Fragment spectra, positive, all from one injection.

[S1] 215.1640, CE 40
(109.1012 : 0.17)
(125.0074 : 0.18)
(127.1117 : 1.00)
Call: Composition C12H23O3+; not identified further. RT = 1011 s.
Chance of each structure for C12H22O3 [M+H]+: CCCCCCCC(=O)OCC=CCO (in silico), p=0.15 | ethyl 3-oxodecanoate, CCCCCCCC(=O)CC(=O)OCC, p=0.03 | not listed, p=0.82
Assigned peaks: 127.1117 = C8H15O+ (loss of C4H8O2) | 109.1012 = C8H13+

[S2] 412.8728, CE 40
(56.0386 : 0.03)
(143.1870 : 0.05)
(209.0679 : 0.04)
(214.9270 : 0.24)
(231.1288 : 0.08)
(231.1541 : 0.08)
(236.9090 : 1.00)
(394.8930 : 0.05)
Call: No confident match or formula. RT = 1010 s

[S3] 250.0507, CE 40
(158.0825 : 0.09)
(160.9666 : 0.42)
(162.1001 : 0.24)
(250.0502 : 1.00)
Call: Composition C7H17KNO4S+; not identified further. Another ion of the same compound would help confirm this. RT = 1009 s.
Assigned peaks: 250.0502 = precursor | 160.9666 = C3H6KO3S+ (loss of C4H11NO)

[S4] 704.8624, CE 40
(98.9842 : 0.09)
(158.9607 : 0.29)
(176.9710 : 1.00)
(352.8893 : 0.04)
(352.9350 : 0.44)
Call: No annotation. RT = 1007 s

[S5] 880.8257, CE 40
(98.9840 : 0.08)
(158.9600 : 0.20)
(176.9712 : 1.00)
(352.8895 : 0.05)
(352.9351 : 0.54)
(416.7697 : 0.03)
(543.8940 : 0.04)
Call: No confident match or formula. RT = 1005 s

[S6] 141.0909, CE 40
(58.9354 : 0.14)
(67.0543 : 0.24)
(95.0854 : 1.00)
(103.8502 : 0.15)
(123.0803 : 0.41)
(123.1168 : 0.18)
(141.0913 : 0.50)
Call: Composition C8H13O2+; not identified further. RT = 1007 s.
Assigned peaks: 141.0913 = precursor | 123.0803 = C8H11O+ (loss of H2O) | 95.0854 = C7H11+ (loss of CH2O2) | 67.0543 = C5H7+ (loss of C3H6O2)

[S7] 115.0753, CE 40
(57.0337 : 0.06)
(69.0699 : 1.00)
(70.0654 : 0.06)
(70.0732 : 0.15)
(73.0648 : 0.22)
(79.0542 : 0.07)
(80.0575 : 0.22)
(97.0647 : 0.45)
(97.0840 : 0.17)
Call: Likely formula C6H10O2 ([M+H]+, ion C6H11O2+). RT = 1009 s.
Chance of each structure for C6H10O2 [M+H]+: Caprolactone, O=C1CCCCCO1, p=0.26 | Hexane-2,5-dione, CC(=O)CCC(C)=O, p=0.04 | Gamma-Caprolactone, CCC1CCC(=O)O1, p=0.04 | 3,4-hexanedione, CCC(=O)C(=O)CC, p=0.04 | not listed, p=0.62
Assigned peaks: 97.0647 = C6H9O+ (loss of H2O) | 79.0542 = C6H7+ (loss of 2 H2O) | 73.0648 = C4H9O+ (loss of C2H2O) | 69.0699 = C5H9+ (loss of CH2O2) | 57.0337 = C3H5O+ (loss of C3H6O)

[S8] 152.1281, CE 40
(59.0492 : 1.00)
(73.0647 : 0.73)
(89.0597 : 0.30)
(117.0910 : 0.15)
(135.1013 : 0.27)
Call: Likely formula C6H14O3 ([M+NH4]+, ion C6H18NO3+). RT = 1005 s.
Assigned peaks: 135.1013 = C6H15O3+ (loss of NH3) | 117.0910 = C6H13O2+ (loss of H2O + NH3) | 89.0597 = C4H9O2+ (loss of C2H9NO) | 73.0647 = C4H9O+ (loss of C2H9NO2) | 59.0492 = C3H7O+ (loss of C3H11NO2)

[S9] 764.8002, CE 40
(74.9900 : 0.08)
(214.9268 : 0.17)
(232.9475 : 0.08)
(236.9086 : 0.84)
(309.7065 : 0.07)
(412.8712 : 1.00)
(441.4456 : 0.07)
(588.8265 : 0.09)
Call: No annotation. RT = 1007 s

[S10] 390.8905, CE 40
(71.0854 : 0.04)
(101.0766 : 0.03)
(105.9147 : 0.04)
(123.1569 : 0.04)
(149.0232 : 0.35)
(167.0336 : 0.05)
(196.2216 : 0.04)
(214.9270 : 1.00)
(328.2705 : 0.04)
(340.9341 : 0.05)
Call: Unknown. RT = 1009 s

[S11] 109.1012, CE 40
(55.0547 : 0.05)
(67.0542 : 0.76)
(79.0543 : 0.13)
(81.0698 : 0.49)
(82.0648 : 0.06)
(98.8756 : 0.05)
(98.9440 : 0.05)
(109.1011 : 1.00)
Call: Composition C8H13+; not identified further. RT = 1010 s.
Assigned peaks: 109.1011 = precursor | 81.0698 = C6H9+ (loss of C2H4) | 79.0543 = C6H7+ (loss of C2H6) | 67.0542 = C5H7+ (loss of C3H6) | 55.0547 = C4H7+ (loss of C4H6)

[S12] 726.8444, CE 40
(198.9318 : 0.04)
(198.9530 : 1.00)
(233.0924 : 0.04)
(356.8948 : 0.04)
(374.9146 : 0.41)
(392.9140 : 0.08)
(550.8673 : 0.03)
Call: No annotation. RT = 1008 s

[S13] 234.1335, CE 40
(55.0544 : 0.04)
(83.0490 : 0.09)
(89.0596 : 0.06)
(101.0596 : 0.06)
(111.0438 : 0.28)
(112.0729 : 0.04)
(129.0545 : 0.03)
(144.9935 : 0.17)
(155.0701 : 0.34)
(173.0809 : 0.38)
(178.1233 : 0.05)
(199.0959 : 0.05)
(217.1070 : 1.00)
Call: Composition C10H20NO5+; not identified further. RT = 1011 s.
Assigned peaks: 217.1070 = C10H17O5+ (loss of NH3) | 199.0959 = C10H15O4+ (loss of H2O + NH3) | 173.0809 = C8H13O4+ (loss of C2H7NO) | 155.0701 = C8H11O3+ (loss of C2H9NO2) | 111.0438 = C6H7O2+ | 101.0596 = C5H9O2+ | 89.0596 = C4H9O2+ | 83.0490 = C5H7O+

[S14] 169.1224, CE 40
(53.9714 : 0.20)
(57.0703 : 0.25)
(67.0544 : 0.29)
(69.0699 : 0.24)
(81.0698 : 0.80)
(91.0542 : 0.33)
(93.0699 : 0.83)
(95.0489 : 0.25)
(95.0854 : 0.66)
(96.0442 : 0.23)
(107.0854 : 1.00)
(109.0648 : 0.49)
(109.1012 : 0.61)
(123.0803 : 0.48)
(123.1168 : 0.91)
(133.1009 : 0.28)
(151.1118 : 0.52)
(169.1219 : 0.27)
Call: Likely formula C10H16O2 ([M+H]+, ion C10H17O2+). RT = 1006 s.
Assigned peaks: 169.1219 = precursor | 151.1118 = C10H15O+ (loss of H2O) | 133.1009 = C10H13+ (loss of 2 H2O) | 123.1168 = C9H15+ (loss of CH2O2) | 123.0803 = C8H11O+ (loss of C2H6O) | 109.1012 = C8H13+ (loss of C2H4O2) | 109.0648 = C7H9O+ (loss of C3H8O) | 107.0854 = C8H11+ (loss of C2H6O2) | 95.0854 = C7H11+ (loss of C3H6O2) | 95.0489 = C6H7O+ (loss of C4H10O) | 93.0699 = C7H9+ (loss of C3H8O2) | 91.0542 = C7H7+ (loss of C3H10O2) | 81.0698 = C6H9+ (loss of C4H8O2) | 69.0699 = C5H9+ | 67.0544 = C5H7+ | 57.0703 = C4H9+

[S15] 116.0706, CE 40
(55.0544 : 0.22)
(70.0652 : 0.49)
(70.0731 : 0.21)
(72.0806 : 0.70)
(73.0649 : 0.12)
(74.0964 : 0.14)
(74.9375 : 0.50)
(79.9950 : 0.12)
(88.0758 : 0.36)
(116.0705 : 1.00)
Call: Composition C5H10NO2+; not identified further. RT = 1010 s.
Assigned peaks: 116.0705 = precursor | 88.0758 = C4H10NO+ (loss of CO) | 73.0649 = C4H9O+ (loss of HNCO) | 72.0806 = C4H10N+ (loss of CO2) | 70.0652 = C4H8N+ (loss of CH2O2) | 55.0544 = C4H7+ (loss of CH3NO2)

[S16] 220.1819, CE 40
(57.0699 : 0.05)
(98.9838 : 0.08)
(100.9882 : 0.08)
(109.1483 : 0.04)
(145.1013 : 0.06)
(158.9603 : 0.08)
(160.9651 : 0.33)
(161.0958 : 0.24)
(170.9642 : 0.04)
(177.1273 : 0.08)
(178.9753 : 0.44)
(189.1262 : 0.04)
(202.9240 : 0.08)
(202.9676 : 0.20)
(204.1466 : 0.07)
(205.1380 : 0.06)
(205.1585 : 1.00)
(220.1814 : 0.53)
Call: Unassigned. RT = 1006 s

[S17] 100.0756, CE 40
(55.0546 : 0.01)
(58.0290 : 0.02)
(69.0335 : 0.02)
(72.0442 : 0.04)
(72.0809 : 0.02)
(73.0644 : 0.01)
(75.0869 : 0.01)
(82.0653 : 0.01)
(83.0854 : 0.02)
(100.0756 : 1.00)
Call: Composition C5H10NO+; not identified further. RT = 1005 s.
Assigned peaks: 100.0756 = precursor | 82.0653 = C5H8N+ (loss of H2O) | 73.0644 = C4H9O+ (loss of HCN) | 72.0809 = C4H10N+ (loss of CO) | 72.0442 = C3H6NO+ (loss of C2H4) | 69.0335 = C4H5O+ (loss of CH5N) | 58.0290 = C2H4NO+ (loss of C3H6) | 55.0546 = C4H7+ (loss of CH3NO)

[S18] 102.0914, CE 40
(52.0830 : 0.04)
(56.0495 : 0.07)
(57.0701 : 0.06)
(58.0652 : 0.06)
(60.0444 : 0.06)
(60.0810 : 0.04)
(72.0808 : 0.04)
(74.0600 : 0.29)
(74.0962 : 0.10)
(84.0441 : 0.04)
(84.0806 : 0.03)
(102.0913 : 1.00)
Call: Composition C5H12NO+; not identified further. Class: Carboxylic acids and derivatives. RT = 1006 s.
Assigned peaks: 102.0913 = precursor | 84.0806 = C5H10N+ (loss of H2O) | 74.0962 = C4H12N+ (loss of CO) | 74.0600 = C3H8NO+ (loss of C2H4) | 72.0808 = C4H10N+ (loss of CH2O) | 60.0810 = C3H10N+ (loss of C2H2O) | 60.0444 = C2H6NO+ (loss of C3H6) | 58.0652 = C3H8N+ (loss of C2H4O) | 57.0701 = C4H9+ (loss of CH3NO) | 56.0495 = C3H6N+ (loss of C2H6O)

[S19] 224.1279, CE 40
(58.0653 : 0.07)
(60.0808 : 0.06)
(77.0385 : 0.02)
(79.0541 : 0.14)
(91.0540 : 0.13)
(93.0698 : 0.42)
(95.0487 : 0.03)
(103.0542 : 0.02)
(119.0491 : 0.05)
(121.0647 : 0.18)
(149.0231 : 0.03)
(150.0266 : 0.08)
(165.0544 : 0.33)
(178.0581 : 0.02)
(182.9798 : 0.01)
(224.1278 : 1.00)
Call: Composition C12H18NO3+; not identified further. RT = 1006 s.
Chance of each structure for C12H18NO3 [M]+: tyrosine betaine, C[N+](C)(C)C(Cc1ccc(O)cc1)C(=O)O, p=0.10 | C[N+](C)(C)CC(OC(=O)O)c1ccccc1 (in silico), p=0.05 | not listed, p=0.85
Assigned peaks: 224.1278 = precursor | 165.0544 = C9H9O3+ (loss of C3H9N) | 121.0647 = C8H9O+ | 119.0491 = C8H7O+ | 103.0542 = C8H7+ | 95.0487 = C6H7O+ | 93.0698 = C7H9+ | 91.0540 = C7H7+ | 79.0541 = C6H7+ | 77.0385 = C6H5+ | 60.0808 = C3H10N+ | 58.0653 = C3H8N+

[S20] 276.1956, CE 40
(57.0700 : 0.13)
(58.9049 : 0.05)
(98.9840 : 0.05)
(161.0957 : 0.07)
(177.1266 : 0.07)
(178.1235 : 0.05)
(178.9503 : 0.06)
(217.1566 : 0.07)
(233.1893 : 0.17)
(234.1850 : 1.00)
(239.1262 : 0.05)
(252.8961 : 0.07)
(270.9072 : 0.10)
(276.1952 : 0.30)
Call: Composition C17H26NO2+; not identified further. RT = 1008 s.
Chance of each structure for C17H25NO2 [M+H]+: CC(C)(C)c1cc(C2CC(=O)N2)cc(C(C)(C)C)c1O (in silico), p=0.10 | 3-(3,5-ditert-butyl-2-hydroxyphenyl)prop-2-enamide, CC(C)(C)c1cc(C=CC(N)=O)c(O)c(C(C)(C)C)c1, p=0.03 | not listed, p=0.87
Assigned peaks: 276.1952 = precursor | 234.1850 = C15H24NO+ (loss of C2H2O) | 233.1893 = C16H25O+ (loss of HNCO) | 177.1266 = C12H17O+ (loss of C5H9NO) | 161.0957 = C11H13O+ | 57.0700 = C4H9+

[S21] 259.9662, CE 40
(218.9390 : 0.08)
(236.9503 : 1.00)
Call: Not annotated. RT = 1008 s

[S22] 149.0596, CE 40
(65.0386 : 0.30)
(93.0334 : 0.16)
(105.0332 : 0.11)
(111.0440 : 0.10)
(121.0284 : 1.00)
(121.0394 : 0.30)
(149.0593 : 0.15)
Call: Composition C9H9O2+; not identified further. RT = 1006 s.
Chance of each structure for C9H10O3 [M+H-H2O]+: Ethyl salicylate, CCOC(=O)c1ccccc1O, p=0.20 | 2-Ethoxybenzoic acid, CCOc1ccccc1C(=O)O, p=0.03 | not listed, p=0.77
Assigned peaks: 149.0593 = precursor | 121.0284 = C7H5O2+ (loss of C2H4) | 111.0440 = C6H7O2+ (loss of C3H2) | 105.0332 = C7H5O+ (loss of C2H4O) | 93.0334 = C6H5O+ (loss of C3H4O) | 65.0386 = C5H5+ (loss of C4H4O2)

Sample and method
Instrument: Thermo Q Exactive HF-X Orbitrap
Study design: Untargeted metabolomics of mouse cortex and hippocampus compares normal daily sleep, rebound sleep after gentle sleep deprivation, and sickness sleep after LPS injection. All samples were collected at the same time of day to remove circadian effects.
Run type: pooled QC
Method: data-dependent MS/MS, positive mode
Sample: material: Brain; chromatography: HILIC; SeQuant ZIC- pHILIC (150 x 2.1mm,5um)
Title: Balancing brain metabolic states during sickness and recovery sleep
